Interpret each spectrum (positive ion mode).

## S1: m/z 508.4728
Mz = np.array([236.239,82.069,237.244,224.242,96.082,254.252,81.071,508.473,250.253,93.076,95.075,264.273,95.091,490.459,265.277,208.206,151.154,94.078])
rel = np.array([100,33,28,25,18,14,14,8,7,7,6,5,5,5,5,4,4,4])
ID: The ion is C32H62NO3+. Likely class: Sphingolipids. Elutes at 309 s.
Assigned peaks: 81.071: C6H9+; 96.082: C6H10N+; 208.206: C14H26N+; 236.239: C16H30N+; 250.253: C17H32N+; 490.459: C32H60NO2+ loss of H2O; 508.473: C32H62NO3+ precursor

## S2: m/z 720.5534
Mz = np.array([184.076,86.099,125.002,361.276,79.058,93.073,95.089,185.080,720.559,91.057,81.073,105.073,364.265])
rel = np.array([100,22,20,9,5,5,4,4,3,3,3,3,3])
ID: The ion is C39H79NO8P+. Likely class: Glycerophospholipids. Elutes at 335 s.
Assigned peaks: 184.076: C12H10NO+; 361.276: C23H37O3+; 720.559: C39H79NO8P+ precursor

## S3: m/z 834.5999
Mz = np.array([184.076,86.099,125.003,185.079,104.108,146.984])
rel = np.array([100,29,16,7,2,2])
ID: Lipid PC 40:6 (C48H84NO8P, [M+H]+); chains and positions are not fixed. Elutes at 338 s.
Assigned peaks: 184.076: C12H10NO+

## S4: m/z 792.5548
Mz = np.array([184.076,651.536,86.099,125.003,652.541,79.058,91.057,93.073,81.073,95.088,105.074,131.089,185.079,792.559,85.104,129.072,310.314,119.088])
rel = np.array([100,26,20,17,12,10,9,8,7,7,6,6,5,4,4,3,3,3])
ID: Best ion formula, uncertain: C45H79NO8P+. This ion alone may not settle the call. Elutes at 350 s.
Assigned peaks: 184.076: C12H10NO+; 651.536: C43H71O4+; 792.559: C45H79NO8P+ precursor

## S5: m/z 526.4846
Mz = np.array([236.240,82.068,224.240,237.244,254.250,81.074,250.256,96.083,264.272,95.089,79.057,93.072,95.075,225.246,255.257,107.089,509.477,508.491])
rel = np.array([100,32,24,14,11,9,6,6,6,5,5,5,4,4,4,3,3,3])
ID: The ion is C32H64NO4+. Elutes at 307 s.
Assigned peaks: 224.240: C15H30N+; 236.240: C16H30N+; 254.250: C16H32NO+

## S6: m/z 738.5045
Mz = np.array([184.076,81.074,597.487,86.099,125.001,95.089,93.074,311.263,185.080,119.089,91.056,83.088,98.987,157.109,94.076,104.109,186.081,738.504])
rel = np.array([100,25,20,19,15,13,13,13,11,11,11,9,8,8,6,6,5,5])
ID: The ion is C41H73NO8P+. Likely class: Glycerophospholipids. Elutes at 294 s.
Assigned peaks: 125.001: C2H6O4P+; 184.076: C12H10NO+; 738.504: C41H73NO8P+ precursor

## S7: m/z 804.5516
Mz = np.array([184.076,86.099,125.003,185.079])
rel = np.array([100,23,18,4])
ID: Level 3: PC 38:7 | C46H78NO8P | [M+H]+. Elutes at 331 s.
Assigned peaks: 184.076: C12H10NO+

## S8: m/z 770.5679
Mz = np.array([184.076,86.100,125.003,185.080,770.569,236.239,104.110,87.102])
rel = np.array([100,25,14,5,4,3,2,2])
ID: The ion is C43H81NO8P+. Likely class: Glycerophospholipids. Elutes at 319 s.
Assigned peaks: 184.076: C12H10NO+; 770.569: C43H81NO8P+ precursor

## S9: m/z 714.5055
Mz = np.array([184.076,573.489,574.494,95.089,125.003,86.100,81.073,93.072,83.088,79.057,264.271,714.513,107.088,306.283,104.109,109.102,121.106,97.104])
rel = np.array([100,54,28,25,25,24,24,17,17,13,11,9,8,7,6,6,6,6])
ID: The ion is C39H73NO8P+. Elutes at 294 s.
Assigned peaks: 104.109: C5H14NO+; 109.102: C8H13+; 184.076: C12H10NO+; 264.271: C18H34N+; 306.283: C20H36NO+; 573.489: C37H65O4+; 574.494: C33H69NO4P+; 714.513: C39H73NO8P+ precursor

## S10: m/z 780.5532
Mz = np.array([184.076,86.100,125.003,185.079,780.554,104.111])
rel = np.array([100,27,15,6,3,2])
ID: Ion C44H79NO8P+, likely [M+H]+ of C44H78NO8P; structure open. Likely class: Glycerophospholipids. Elutes at 299 s.
Assigned peaks: 184.076: C12H10NO+; 780.554: C44H79NO8P+ precursor

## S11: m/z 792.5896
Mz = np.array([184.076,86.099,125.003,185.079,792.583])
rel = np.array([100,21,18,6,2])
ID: Level 3: PC O-38:6 | C46H82NO7P | [M+H]+. Elutes at 337 s.
Assigned peaks: 184.076: C12H10NO+

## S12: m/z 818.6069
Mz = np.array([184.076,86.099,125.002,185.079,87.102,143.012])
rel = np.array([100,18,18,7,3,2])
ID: [M+H]+ of PC O-40:7, C48H84NO7P (rule-based lipid annotation). Elutes at 345 s.
Assigned peaks: 184.076: C12H10NO+

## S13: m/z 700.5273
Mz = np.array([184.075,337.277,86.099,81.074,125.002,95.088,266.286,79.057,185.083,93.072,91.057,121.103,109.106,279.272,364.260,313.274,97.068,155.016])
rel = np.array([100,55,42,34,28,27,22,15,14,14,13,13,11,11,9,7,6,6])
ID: Best ion formula, uncertain: C39H75NO7P+. Elutes at 341 s.
Assigned peaks: 121.103: C9H13+; 185.083: C9H13O4+; 266.286: C18H36N+; 313.274: C19H37O3+; 364.260: C18H39NO4P+

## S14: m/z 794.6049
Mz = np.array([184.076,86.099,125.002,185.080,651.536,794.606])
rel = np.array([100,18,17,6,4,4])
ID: Lipid: PC O-38:5 (C46H84NO7P, [M+H]+). Elutes at 357 s.
Assigned peaks: 184.076: C12H10NO+; 794.606: C46H85NO7P+ precursor

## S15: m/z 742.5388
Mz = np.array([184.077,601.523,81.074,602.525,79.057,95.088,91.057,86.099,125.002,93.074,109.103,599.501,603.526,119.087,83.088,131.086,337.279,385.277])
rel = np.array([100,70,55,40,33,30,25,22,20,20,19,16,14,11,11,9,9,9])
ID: The ion is C39H78NNaO8P+. This ion alone may not settle the call. Elutes at 330 s.
Assigned peaks: 131.086: C10H11+; 184.077: C12H10NO+; 385.277: C25H37O3+; 601.523: C37H70NaO4+; 602.525: C35H73NO4P+

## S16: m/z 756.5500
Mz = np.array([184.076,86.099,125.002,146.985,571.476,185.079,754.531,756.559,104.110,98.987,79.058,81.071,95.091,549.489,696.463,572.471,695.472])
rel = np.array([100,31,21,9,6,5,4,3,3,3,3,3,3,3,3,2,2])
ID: Lipid PC 34:3 (C42H78NO8P, [M+H]+); chains and positions are not fixed. Elutes at 321 s.
Assigned peaks: 146.985: C4H4O4P+; 184.076: C12H10NO+; 571.476: C37H63O4+; 756.559: C42H79NO8P+ precursor

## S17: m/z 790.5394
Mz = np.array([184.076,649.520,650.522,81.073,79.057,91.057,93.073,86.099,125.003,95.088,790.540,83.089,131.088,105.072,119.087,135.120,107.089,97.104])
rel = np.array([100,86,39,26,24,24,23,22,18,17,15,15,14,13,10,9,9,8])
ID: The ion is C45H77NO8P+. Elutes at 322 s.
Assigned peaks: 184.076: C12H10NO+; 649.520: C43H69O4+; 790.540: C45H77NO8P+ precursor

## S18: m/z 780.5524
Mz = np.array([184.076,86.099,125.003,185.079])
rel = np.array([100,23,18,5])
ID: PC 36:5, C44H78NO8P, [M+H]+; phosphatidylcholine by its class-specific fragments. Elutes at 341 s.
Assigned peaks: 184.076: C12H10NO+

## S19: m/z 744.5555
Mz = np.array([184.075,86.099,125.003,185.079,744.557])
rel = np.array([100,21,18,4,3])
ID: The ion is C41H79NO8P+. Likely class: Glycerophospholipids. Elutes at 311 s.

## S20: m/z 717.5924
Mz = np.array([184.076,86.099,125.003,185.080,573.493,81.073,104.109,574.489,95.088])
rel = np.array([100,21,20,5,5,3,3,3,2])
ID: Lipid SM 35:1;O2 (C40H82N2O6P, [M]+); chains and positions are not fixed. Elutes at 301 s.
Assigned peaks: 184.076: C12H10NO+

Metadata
Source: Mus musculus
Mass spectrometer: maXis
Study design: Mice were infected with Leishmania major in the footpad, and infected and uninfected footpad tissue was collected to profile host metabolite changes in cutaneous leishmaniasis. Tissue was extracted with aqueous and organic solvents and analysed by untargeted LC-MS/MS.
Material: ear tissue
Project: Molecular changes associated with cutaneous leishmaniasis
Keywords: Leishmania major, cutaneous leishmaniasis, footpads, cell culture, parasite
